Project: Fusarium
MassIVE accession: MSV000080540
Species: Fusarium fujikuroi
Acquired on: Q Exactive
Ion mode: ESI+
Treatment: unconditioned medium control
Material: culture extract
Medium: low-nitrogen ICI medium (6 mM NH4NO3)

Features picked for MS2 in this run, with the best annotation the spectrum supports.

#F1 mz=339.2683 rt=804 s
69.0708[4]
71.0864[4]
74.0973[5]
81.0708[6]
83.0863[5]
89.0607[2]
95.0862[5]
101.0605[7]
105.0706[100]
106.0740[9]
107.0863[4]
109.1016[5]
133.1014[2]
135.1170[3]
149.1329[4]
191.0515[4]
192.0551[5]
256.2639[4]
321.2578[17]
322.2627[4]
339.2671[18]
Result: Best ion formula, uncertain: C24H35O+. Estimated probability 0.86.

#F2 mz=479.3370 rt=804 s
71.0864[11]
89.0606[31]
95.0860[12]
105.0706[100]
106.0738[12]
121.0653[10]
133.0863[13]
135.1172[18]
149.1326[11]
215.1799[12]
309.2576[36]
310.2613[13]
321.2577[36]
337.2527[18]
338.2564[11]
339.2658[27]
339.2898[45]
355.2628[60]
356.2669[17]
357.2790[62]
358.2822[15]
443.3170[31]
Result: Fragment formulas: 357.2790 C24H37O2+, 339.2898 C21H39O3+, 105.0706 C8H9+. Ion C28H47O6+, likely [M+H]+ of C28H46O6; structure open. Class: Steroids and steroid derivatives. Estimated probability 0.94.

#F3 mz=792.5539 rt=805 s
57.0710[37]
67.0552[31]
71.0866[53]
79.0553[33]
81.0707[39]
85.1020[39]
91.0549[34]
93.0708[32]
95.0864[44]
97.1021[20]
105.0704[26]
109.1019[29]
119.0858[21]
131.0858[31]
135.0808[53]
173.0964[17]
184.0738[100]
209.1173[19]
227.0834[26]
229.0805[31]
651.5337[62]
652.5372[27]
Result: Composition C45H79NO8P+; not identified further. Class: Glycerophospholipids. Estimated probability 0.99.

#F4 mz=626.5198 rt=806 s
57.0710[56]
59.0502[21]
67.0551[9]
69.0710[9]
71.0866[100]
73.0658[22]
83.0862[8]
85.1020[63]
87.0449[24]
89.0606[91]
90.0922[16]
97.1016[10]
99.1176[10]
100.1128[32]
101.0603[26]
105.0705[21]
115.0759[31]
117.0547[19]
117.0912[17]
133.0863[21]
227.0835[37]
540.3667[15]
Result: Fragment formulas: 85.1020 C6H13+, 71.0866 C5H11+. Composition C33H72NO9+; not identified further. Estimated probability 0.96.

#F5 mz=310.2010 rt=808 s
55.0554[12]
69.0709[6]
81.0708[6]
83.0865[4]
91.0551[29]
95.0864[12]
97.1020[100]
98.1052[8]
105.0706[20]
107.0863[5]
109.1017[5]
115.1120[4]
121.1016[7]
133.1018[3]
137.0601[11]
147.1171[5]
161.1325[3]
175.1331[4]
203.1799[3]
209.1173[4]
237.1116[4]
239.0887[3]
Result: Peaks explained: 105.0706 C8H9+, 97.1020 C7H13+, 95.0864 C7H11+, 91.0551 C7H7+. Ion C17H28NO4+, likely [M+NH4]+ of C17H24O4; structure open. Estimated probability 0.92.

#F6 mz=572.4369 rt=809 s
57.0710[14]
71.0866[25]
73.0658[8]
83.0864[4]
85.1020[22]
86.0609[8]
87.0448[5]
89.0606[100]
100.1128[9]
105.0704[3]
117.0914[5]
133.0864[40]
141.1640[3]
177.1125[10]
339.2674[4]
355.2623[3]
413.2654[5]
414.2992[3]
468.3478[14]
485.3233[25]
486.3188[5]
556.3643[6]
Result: Composition C28H62NO10+; not identified further. Class: Organooxygen compounds. Estimated probability 1.00.

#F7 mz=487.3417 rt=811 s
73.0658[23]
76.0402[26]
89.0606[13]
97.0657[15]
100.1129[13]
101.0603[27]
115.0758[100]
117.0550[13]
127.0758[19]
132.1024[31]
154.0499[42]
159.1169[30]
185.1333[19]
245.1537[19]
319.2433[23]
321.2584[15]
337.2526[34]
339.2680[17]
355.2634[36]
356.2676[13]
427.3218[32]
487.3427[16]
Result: Composition C30H47O5+; not identified further. Class: Steroids and steroid derivatives. Estimated probability 0.99.

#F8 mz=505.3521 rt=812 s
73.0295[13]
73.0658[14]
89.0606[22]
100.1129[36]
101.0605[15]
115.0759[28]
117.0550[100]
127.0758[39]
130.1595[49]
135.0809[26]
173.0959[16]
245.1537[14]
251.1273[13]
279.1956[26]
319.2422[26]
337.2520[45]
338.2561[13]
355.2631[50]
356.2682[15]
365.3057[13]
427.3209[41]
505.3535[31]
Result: Main product ions: 427.3209 C28H43O3+, 355.2631 C24H35O2+, 117.0550 C5H9O3+. Composition C30H49O6+; not identified further. Estimated probability 0.98.

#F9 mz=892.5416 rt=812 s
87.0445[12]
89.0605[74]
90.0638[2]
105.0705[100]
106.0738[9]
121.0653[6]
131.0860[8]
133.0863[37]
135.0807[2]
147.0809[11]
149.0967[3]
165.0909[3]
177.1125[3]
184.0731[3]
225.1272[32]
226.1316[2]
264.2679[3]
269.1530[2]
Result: Ion C48H78NO14+, likely [M+NH4]+ of C48H74O14; structure open. Estimated probability 0.95.
Ranked candidates for C48H74O14 [M+NH4]+: CC(c1ccccc1)c1ccc(OCCOCCOCCOCCOCCOCCOCCOCCOCCOCCOCCOCCOCCO)c(C(C)c2ccccc2)c1: 0.30 | not listed: 0.70

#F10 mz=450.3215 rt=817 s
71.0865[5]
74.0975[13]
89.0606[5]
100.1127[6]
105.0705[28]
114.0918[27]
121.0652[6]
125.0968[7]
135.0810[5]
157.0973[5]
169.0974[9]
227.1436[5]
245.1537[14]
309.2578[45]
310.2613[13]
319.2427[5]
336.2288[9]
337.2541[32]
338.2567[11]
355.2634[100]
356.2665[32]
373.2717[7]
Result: Composition C26H44NO5+; not identified further. Class: Steroids and steroid derivatives. Estimated probability 0.98.

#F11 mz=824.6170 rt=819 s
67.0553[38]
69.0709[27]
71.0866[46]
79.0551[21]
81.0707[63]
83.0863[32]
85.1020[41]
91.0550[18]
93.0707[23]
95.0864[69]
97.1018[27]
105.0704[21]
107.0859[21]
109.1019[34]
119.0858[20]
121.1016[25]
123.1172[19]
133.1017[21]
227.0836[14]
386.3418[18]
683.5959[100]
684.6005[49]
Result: Composition C47H87NO8P+; not identified further. Estimated probability 0.99.

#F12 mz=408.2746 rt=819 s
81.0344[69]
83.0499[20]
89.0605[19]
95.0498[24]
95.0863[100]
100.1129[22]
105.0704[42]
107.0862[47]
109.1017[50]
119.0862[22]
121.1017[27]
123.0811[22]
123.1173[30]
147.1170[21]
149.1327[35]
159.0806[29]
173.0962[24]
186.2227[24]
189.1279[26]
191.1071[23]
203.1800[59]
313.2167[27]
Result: Fragments: 203.1800 C15H23+, 109.1017 C8H13+, 107.0862 C8H11+, 105.0704 C8H9+, 95.0863 C7H11+, 81.0344 C5H5O+. Composition C23H38NO5+; not identified further. Estimated probability 1.00.

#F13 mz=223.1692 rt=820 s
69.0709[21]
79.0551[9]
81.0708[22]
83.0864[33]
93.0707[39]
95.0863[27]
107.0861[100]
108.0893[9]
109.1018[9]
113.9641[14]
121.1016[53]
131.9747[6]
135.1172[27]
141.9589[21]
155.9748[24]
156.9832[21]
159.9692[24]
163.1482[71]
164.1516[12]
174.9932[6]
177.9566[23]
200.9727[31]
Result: Composition C14H23O2+; not identified further. Estimated probability 1.00.
Ranked candidates for C14H22O2 [M+H]+: COC(=O)C1CCCC2C1=CCCC2(C)C: 0.09 | [1-ethenyl-2-(3-methylbut-2-enyl)cyclopentyl] acetate, C=CC1(OC(C)=O)CCCC1CC=C(C)C: 0.08 | C=C1CCCC(C)C12CCC(C(=O)OC)C2: 0.05 | COC(=O)C1CCC2C(=CCCC2(C)C)C1: 0.05 | not listed: 0.73

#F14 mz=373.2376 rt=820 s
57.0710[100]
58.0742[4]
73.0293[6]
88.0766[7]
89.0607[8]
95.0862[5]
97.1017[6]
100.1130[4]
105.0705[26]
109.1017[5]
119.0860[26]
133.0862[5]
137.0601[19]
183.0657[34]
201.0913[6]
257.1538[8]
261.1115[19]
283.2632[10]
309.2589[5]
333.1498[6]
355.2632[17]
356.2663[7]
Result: Best ion formula, uncertain: C23H33O4+. This ion alone may not settle the call. Estimated probability 0.81.

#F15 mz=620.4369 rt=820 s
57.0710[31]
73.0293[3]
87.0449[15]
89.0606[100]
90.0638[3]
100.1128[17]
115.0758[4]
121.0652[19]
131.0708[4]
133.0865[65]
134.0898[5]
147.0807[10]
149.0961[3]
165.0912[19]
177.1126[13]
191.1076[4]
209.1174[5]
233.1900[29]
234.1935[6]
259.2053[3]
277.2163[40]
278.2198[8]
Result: Composition C32H62NO10+; not identified further. Estimated probability 1.00.

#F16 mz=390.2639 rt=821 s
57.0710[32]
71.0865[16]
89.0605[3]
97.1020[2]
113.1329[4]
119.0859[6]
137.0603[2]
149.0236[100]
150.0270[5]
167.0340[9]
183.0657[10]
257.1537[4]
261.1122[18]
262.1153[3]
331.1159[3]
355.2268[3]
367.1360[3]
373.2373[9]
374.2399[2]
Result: Assigned ions: 261.1122 C15H17O4+, 183.0657 C9H11O4+, 167.0340 C8H7O4+, 149.0236 C8H5O3+, 71.0865 C5H11+, 57.0710 C4H9+. Best ion formula, uncertain: C23H36NO4+. Estimated probability 0.84.

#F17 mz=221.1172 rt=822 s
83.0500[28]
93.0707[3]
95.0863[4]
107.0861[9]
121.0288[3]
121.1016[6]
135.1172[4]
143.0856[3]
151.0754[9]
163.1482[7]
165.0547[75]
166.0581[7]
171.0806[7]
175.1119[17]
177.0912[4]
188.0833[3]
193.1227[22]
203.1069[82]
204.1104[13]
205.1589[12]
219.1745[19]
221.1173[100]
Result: Ion C13H17O3+, likely [M+H]+ of C13H16O3; structure open. Estimated probability 0.95.

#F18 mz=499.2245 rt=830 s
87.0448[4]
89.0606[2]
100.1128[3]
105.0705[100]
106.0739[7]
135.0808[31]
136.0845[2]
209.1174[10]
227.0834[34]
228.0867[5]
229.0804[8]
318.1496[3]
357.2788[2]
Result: Unassigned.

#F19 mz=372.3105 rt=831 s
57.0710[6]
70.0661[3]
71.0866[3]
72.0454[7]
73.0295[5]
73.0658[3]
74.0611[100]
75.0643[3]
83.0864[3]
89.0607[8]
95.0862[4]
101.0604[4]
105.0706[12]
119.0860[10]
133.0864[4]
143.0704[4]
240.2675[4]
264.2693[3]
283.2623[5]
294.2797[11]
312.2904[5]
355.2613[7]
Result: Fragment formulas: 294.2797 C19H36NO+, 119.0860 C9H11+, 105.0706 C8H9+, 74.0611 C3H8NO+, 72.0454 C3H6NO+, 57.0710 C4H9+. Composition C21H42NO4+; not identified further. Estimated probability 1.00.

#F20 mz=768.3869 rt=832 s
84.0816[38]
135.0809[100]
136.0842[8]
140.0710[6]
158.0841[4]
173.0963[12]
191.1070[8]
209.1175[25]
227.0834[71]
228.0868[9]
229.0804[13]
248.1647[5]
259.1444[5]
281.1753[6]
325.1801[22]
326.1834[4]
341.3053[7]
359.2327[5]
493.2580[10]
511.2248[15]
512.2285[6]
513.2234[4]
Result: Not annotated.

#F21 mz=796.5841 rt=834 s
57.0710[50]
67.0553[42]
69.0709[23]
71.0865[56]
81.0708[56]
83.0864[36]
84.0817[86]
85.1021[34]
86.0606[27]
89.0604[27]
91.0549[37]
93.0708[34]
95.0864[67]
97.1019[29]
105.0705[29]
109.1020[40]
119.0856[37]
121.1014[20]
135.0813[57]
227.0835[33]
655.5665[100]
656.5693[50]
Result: Peaks explained: 655.5665 C43H75O4+, 84.0817 C5H10N+. PE 40:4, C45H82NO8P, [M+H]+; phosphatidylethanolamine by its class-specific fragments. Only the total of carbons and double bonds is known.

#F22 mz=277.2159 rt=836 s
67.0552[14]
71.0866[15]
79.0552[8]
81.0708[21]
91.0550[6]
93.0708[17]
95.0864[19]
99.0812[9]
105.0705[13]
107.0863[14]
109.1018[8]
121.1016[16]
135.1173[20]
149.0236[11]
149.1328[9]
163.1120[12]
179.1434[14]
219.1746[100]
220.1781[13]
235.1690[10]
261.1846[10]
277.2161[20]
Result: Composition C18H29O2+; not identified further. Estimated probability 1.00.

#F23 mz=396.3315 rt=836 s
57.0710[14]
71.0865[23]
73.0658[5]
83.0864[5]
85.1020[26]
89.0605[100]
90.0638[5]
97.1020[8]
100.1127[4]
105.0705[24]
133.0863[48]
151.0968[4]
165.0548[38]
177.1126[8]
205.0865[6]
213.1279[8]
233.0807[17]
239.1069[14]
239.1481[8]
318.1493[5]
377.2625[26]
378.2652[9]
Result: Ion C20H46NO6+, likely [M+NH4]+ of C20H42O6; structure open. Class: Organooxygen compounds. Estimated probability 0.98.
Ranked candidates for C20H42O6 [M+NH4]+: 2-[2-[2-[2-(2-decoxyethoxy)ethoxy]ethoxy]ethoxy]ethanol, CCCCCCCCCCOCCOCCOCCOCCOCCO: 0.28 | CCCCCCC(C)CCOCCOCCOCCOCCOCCO: 0.04 | CCCCCCCC(C)COCCOCCOCCOCCOCCO: 0.04 | not listed: 0.64

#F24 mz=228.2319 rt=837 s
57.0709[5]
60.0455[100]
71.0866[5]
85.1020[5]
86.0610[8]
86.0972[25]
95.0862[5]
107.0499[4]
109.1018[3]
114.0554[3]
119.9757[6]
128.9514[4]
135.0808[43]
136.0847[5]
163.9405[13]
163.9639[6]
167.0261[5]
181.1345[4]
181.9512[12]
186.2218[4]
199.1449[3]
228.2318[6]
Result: Ion C14H30NO+, likely [M+H]+ of C14H29NO; structure open. Estimated probability 0.95.

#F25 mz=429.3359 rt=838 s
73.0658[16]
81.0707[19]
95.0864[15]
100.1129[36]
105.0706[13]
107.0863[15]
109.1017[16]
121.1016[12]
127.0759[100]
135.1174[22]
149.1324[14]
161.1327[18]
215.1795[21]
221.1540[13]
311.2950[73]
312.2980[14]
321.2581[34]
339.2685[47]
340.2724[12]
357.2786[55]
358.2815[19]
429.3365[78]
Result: Assigned ions: 311.2950 C20H39O2+, 127.0759 C7H11O2+. Composition C28H45O3+; not identified further. Estimated probability 1.00.
